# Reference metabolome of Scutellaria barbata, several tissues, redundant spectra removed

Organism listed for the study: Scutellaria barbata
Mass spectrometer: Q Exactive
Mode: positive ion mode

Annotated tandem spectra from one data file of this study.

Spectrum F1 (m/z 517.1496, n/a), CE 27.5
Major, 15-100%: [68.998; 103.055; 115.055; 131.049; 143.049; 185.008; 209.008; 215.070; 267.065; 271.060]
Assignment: C29H25O9+; most likely C29H24O9 as [M+H]+. No structure assigned. Confidence 0.95.
Peaks: 68.998 C3HO2+; 103.055 C8H7+; 115.055 C9H7+; 131.049 C9H7O+; 143.049 C10H7O+; 185.008 C7H5O6+; 209.008 C9H5O6+; 215.070 C13H11O3+; 267.065 C16H11O4+; 271.060 C15H11O5+

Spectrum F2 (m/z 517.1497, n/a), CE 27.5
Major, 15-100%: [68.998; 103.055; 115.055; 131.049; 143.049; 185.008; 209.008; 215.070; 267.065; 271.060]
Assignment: C29H25O9+; most likely C29H24O9 as [M+H]+. No structure assigned. Confidence 0.95.
Peaks: 68.998 C3HO2+; 103.055 C8H7+; 115.055 C9H7+; 131.049 C9H7O+; 143.049 C10H7O+; 185.008 C7H5O6+; 209.008 C9H5O6+; 215.070 C13H11O3+; 267.065 C16H11O4+; 271.060 C15H11O5+

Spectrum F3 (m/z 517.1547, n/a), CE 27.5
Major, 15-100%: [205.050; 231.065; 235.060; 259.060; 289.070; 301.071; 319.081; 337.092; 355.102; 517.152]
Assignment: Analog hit: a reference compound | O=c1ccc2c(O)c(C3OC(CO)C(O)C(O)C3O)c(O)c(OC3OC(CO)C(O)C(O)C3O)c2o1 | [M+H]+ | delta -1.9793 | +CH2 -O. So [M+H]+ of C22H28O14. The formula is firmer than the structure.
Peaks: 205.050 C11H9O4+; 231.065 C13H11O4+; 235.060 C12H11O5+; 259.060 C14H11O5+; 289.070 C15H13O6+; 319.081 C16H15O7+; 337.092 C16H17O8+; 355.102 C16H19O9+; 517.152 C22H29O14+ precursor

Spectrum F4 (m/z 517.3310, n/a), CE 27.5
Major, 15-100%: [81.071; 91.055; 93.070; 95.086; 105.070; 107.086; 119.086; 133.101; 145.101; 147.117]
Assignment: Tentative composition C26H49N2O6S+. Confidence 0.69.
Peaks: 81.071 C6H9+; 91.055 C7H7+; 93.070 C7H9+; 95.086 C7H11+; 105.070 C8H9+; 107.086 C8H11+; 119.086 C9H11+; 133.101 C10H13+; 145.101 C11H13+; 147.117 C11H15+

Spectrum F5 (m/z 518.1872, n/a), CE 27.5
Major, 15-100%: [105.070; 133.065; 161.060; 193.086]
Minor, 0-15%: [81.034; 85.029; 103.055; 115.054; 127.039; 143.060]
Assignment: C22H32NO13+; most likely C22H28O13 as [M+NH4]+. No structure assigned. Confidence 0.79.
Peaks: 81.034 C5H5O+; 85.029 C4H5O2+; 103.055 C8H7+; 105.070 C8H9+; 115.054 C9H7+; 127.039 C6H7O3+; 133.065 C9H9O+; 161.060 C10H9O2+; 193.086 C11H13O3+

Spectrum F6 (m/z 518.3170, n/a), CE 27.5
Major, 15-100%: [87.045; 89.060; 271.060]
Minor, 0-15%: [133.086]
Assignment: C22H48NO12+; most likely C22H44O12 as [M+NH4]+. No structure assigned. Likely class: Carboxylic acids and derivatives. Confidence 0.97.
Candidates for C22H44O12 [M+NH4]+, with the chance of each: 21% CC(=O)OCCOCCOCCOCCOCCOCCOCCOCCOCCOCCO (in silico); 3% COC(=O)CCOCCOCCOCCOCCOCCOCCOCCOCCOCCO; 76% other
Peaks: 87.045 C4H7O2+; 89.060 C4H9O2+; 133.086 C6H13O3+

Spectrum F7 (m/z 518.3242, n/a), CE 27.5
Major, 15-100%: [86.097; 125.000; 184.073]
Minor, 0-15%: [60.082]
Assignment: lysophosphatidylcholine; LPC 18:3; C26H48NO7P; [M+H]+. The chain is known only by its carbons and double bonds.
Peaks: 60.082 C3H10N+; 86.097 C5H12N+; 125.000 C2H6O4P+; 184.073 C5H15NO4P+

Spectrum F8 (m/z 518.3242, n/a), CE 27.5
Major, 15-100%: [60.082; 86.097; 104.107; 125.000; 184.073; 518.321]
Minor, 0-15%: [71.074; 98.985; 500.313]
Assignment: Lipid: LPC 18:3 (C26H48NO7P, [M+H]+).
Peaks: 60.082 C3H10N+; 86.097 C5H12N+; 98.985 H4O4P+; 104.107 C5H14NO+; 125.000 C2H6O4P+; 184.073 C5H15NO4P+; 500.313 C26H47NO6P+ (loss of H2O); 518.321 C26H49NO7P+ precursor

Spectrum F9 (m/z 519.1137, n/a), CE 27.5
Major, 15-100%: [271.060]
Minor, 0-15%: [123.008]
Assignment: Composition C24H23O13+; not identified further. Confidence 1.00.
Peaks: 271.060 C15H11O5+

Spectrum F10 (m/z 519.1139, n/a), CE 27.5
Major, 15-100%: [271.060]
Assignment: Composition C24H23O13+; not identified further. Likely class: Flavonoids. Confidence 0.97.
Candidates, with the chance of each: 15% Pelargonidin 3-O-(6-O-malonyl-glucoside), O=C(O)CC(=O)OCC1OC(Oc2cc3c(O)cc(O)cc3[o+]c2-c2ccc(O)cc2)C(O)C(O)C1O as [M]+; 7% 5,6,7-Trihydroxyflavone 7-(6''-malonylglucoside), O=C(O)CC(=O)OCC1OC(Oc2cc3oc(-c4ccccc4)cc(=O)c3c(O)c2O)C(O)C(O)C1O as [M+H]+; 7% O=C(O)CC(=O)OCC1OC(Oc2cc(O)c3c(=O)cc(-c4ccc(O)cc4)oc3c2)C(O)C(O)C1O as [M+H]+; 71% other
Peaks: 271.060 C15H11O5+

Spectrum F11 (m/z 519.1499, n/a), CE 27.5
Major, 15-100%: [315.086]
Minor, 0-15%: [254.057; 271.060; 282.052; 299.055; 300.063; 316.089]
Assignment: C25H27O12+; most likely C25H26O12 as [M+H]+. No structure assigned. Confidence 0.99.
Candidates for C25H26O12 [M+H]+, with the chance of each: 11% COc1cc(O)c2c(=O)cc(-c3ccccc3OC3OC(COC(C)=O)C(O)C(O)C3O)oc2c1OC (in silico); 4% COc1cc2oc(-c3ccccc3OC3OC(COC(C)=O)C(O)C(O)C3O)cc(=O)c2c(O)c1OC (in silico); 85% other
Peaks: 271.060 C15H11O5+; 299.055 C16H11O6+; 300.063 C16H12O6+•; 315.086 C17H15O6+

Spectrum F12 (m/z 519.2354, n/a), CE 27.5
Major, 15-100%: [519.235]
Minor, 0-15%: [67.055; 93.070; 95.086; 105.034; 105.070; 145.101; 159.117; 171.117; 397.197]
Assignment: Composition C29H36NaO7+; not identified further. Confidence 0.91.
Candidates for C29H36O7 [M+Na]+, with the chance of each: 15% C=C1C(=O)C23C(O)CC4C(C)(C)CCCC4(COC(C)=O)C2C(O)CC1C3OC(=O)c1ccccc1; 5% CC(=O)OC1C(=O)C2(C)C(O)CC3OCC3C2CC2(OC(=O)c3ccccc3)CCC(C)=C1C2(C)C; 80% other
Peaks: 67.055 C5H7+; 93.070 C7H9+; 95.086 C7H11+; 105.034 C7H5O+; 105.070 C8H9+; 145.101 C11H13+; 159.117 C12H15+; 171.117 C13H15+; 519.235 C29H36NaO7+ precursor

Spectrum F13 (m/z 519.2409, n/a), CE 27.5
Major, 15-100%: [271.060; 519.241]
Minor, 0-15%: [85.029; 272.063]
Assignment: Not annotated.

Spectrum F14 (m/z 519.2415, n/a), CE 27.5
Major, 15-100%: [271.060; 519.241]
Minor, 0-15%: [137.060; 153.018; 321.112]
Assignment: Unassigned.

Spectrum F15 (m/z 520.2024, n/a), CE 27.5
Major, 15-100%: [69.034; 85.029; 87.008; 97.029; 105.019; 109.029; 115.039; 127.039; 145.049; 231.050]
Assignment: C22H34NO13+; most likely C22H30O13 as [M+NH4]+. No structure assigned. Confidence 0.99.
Peaks: 69.034 C4H5O+; 85.029 C4H5O2+; 87.008 C3H3O3+; 97.029 C5H5O2+; 105.019 C3H5O4+; 109.029 C6H5O2+; 115.039 C5H7O3+; 127.039 C6H7O3+; 145.049 C6H9O4+; 231.050 C9H11O7+

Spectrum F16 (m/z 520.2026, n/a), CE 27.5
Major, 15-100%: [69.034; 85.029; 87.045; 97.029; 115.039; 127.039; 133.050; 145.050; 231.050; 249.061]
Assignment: C22H34NO13+; most likely C22H30O13 as [M+NH4]+. No structure assigned. Confidence 0.98.
Peaks: 69.034 C4H5O+; 85.029 C4H5O2+; 87.045 C4H7O2+; 97.029 C5H5O2+; 115.039 C5H7O3+; 127.039 C6H7O3+; 133.050 C5H9O4+; 145.050 C6H9O4+; 231.050 C9H11O7+; 249.061 C9H13O8+

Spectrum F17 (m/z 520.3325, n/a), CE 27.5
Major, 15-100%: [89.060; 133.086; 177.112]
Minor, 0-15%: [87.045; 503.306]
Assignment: Level 2: undecaethylene glycol | C22H46O12 | [M+NH4]+ | OCCOCCOCCOCCOCCOCCOCCOCCOCCOCCOCCO. Belongs to Organooxygen compounds.
Peaks: 87.045 C4H7O2+; 89.060 C4H9O2+ (*CCOCCO); 133.086 C6H13O3+ (*CCOCCOCCO); 177.112 C8H17O4+ (*CCOCCOCCOCCO); 503.306 C22H47O12+ (loss of NH3)

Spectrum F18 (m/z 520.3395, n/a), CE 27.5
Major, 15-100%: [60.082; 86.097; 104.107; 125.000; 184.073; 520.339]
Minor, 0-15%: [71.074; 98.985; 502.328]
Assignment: LPC 18:2, C26H50NO7P, [M+H]+; lysophosphatidylcholine by its class-specific fragments.
Peaks: 60.082 C3H10N+; 86.097 C5H12N+; 98.985 H4O4P+; 104.107 C5H14NO+; 125.000 C2H6O4P+; 184.073 C5H15NO4P+; 502.328 C26H49NO6P+ (loss of H2O); 520.339 C26H51NO7P+ precursor

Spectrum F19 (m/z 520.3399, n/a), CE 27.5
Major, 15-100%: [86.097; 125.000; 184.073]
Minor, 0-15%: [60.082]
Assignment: lysophosphatidylcholine; LPC 18:2; C26H50NO7P; [M+H]+.
Peaks: 60.082 C3H10N+; 86.097 C5H12N+; 125.000 C2H6O4P+; 184.073 C5H15NO4P+

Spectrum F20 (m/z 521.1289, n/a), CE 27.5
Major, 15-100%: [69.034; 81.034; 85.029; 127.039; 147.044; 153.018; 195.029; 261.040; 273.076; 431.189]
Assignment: C24H25O13+; most likely C24H24O13 as [M+H]+. No structure assigned. Likely class: Flavonoids. Confidence 0.95.
Peaks: 69.034 C4H5O+; 81.034 C5H5O+; 85.029 C4H5O2+; 127.039 C6H7O3+; 147.044 C9H7O2+; 153.018 C7H5O4+; 195.029 C9H7O5+; 261.040 C13H9O6+; 273.076 C15H13O5+

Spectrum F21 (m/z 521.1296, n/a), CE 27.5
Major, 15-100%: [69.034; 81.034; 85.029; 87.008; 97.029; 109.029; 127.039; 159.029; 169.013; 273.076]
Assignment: Composition C24H25O13+; not identified further. Likely class: Flavonoids. Confidence 0.99.
Peaks: 69.034 C4H5O+; 81.034 C5H5O+; 85.029 C4H5O2+; 87.008 C3H3O3+; 97.029 C5H5O2+; 109.029 C6H5O2+; 127.039 C6H7O3+; 159.029 C6H7O5+; 169.013 C7H5O5+; 273.076 C15H13O5+

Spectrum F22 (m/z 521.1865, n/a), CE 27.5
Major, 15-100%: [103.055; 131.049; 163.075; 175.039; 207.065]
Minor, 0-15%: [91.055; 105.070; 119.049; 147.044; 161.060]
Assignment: Composition C22H33O14+; not identified further. Confidence 0.98.
Peaks: 91.055 C7H7+; 103.055 C8H7+; 105.070 C8H9+; 119.049 C8H7O+; 131.049 C9H7O+; 147.044 C9H7O2+; 161.060 C10H9O2+; 163.075 C10H11O2+; 175.039 C10H7O3+; 207.065 C11H11O4+

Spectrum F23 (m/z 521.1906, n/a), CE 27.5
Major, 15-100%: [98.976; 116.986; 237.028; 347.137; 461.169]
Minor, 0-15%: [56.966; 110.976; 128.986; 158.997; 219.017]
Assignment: Unassigned.

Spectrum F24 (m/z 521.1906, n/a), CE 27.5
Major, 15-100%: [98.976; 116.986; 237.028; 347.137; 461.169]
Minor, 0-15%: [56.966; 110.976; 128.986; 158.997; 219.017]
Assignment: Unassigned.

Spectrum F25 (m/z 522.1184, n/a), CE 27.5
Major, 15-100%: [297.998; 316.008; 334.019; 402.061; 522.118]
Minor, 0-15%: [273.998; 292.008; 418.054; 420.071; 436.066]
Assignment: Unknown.

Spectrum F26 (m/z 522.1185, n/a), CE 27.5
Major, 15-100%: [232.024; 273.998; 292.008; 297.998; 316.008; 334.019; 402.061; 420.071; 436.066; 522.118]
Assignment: No confident match or formula.

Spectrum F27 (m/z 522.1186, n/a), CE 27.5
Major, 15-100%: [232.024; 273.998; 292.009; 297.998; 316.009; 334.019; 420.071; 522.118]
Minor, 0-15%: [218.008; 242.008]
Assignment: Unknown.

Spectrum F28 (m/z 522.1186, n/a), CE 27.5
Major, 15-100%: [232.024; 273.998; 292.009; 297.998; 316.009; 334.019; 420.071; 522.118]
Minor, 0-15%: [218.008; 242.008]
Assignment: Unknown.

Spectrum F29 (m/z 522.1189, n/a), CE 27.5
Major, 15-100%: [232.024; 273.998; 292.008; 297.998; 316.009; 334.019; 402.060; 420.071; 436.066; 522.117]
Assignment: Unassigned.

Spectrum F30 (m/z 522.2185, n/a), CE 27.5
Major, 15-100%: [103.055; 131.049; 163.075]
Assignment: C22H36NO13+; most likely C22H32O13 as [M+NH4]+. No structure assigned. Confidence 1.00.
Peaks: 103.055 C8H7+; 131.049 C9H7O+; 163.075 C10H11O2+

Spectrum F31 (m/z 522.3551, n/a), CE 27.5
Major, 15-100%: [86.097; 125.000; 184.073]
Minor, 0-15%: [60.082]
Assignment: [M+H]+ of LPC 18:1, C26H52NO7P (rule-based lipid annotation).
Peaks: 60.082 C3H10N+; 86.097 C5H12N+; 125.000 C2H6O4P+; 184.073 C5H15NO4P+

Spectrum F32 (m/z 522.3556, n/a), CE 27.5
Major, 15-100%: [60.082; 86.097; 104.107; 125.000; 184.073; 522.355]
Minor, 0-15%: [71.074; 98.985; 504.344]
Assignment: Lipid: LPC 18:1 (C26H52NO7P, [M+H]+).
Peaks: 60.082 C3H10N+; 86.097 C5H12N+; 98.985 H4O4P+; 104.107 C5H14NO+; 125.000 C2H6O4P+; 184.073 C5H15NO4P+; 504.344 C26H51NO6P+ (loss of H2O); 522.355 C26H53NO7P+ precursor

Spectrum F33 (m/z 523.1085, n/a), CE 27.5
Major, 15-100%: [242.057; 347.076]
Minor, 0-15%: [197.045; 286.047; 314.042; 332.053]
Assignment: C23H23O14+; most likely C23H22O14 as [M+H]+. No structure assigned. Likely class: Flavonoids. Confidence 0.93.
Candidates for C23H22O14 [M+H]+, with the chance of each: 10% Spinatoside, COc1c(O)cc2oc(-c3ccc(OC4OC(C(=O)O)C(O)C(O)C4O)c(O)c3)c(OC)c(=O)c2c1O; 4% COc1c(O)cc2oc(-c3ccc(O)c(OC4OC(C(=O)O)C(O)C(O)C4O)c3)c(OC)c(=O)c2c1O; 86% other
Peaks: 197.045 C9H9O5+; 242.057 C14H10O4+•; 314.042 C16H10O7+•; 332.053 C16H12O8+•; 347.076 C17H15O8+

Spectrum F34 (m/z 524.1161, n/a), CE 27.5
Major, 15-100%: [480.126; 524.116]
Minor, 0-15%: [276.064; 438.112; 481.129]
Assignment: Not annotated.

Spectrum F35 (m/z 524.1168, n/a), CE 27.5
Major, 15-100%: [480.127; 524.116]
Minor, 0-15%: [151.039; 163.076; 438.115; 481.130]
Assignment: No annotation.

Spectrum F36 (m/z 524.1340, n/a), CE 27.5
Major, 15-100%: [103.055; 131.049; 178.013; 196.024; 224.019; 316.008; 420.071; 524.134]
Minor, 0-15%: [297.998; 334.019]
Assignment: Tentative composition C30H22NO8+. Confidence 0.79.
Peaks: 103.055 C8H7+; 131.049 C9H7O+; 196.024 C8H6NO5+; 224.019 C9H6NO6+; 420.071 C22H14NO8+; 524.134 C30H22NO8+ precursor

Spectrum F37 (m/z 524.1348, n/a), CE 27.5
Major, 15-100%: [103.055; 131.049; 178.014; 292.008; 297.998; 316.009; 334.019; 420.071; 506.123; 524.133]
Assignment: Tentative composition C30H22NO8+. Confidence 0.79.
Peaks: 103.055 C8H7+; 131.049 C9H7O+; 420.071 C22H14NO8+; 506.123 C30H20NO7+ (loss of H2O); 524.133 C30H22NO8+ precursor

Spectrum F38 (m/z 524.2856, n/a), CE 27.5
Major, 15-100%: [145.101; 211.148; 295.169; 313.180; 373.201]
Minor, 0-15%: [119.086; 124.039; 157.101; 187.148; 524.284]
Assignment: C27H42NO9+; most likely C27H38O9 as [M+NH4]+. No structure assigned. Confidence 0.99.
Peaks: 119.086 C9H11+; 145.101 C11H13+; 157.101 C12H13+; 187.148 C14H19+; 211.148 C16H19+; 313.180 C20H25O3+; 373.201 C22H29O5+; 524.284 C27H42NO9+ precursor
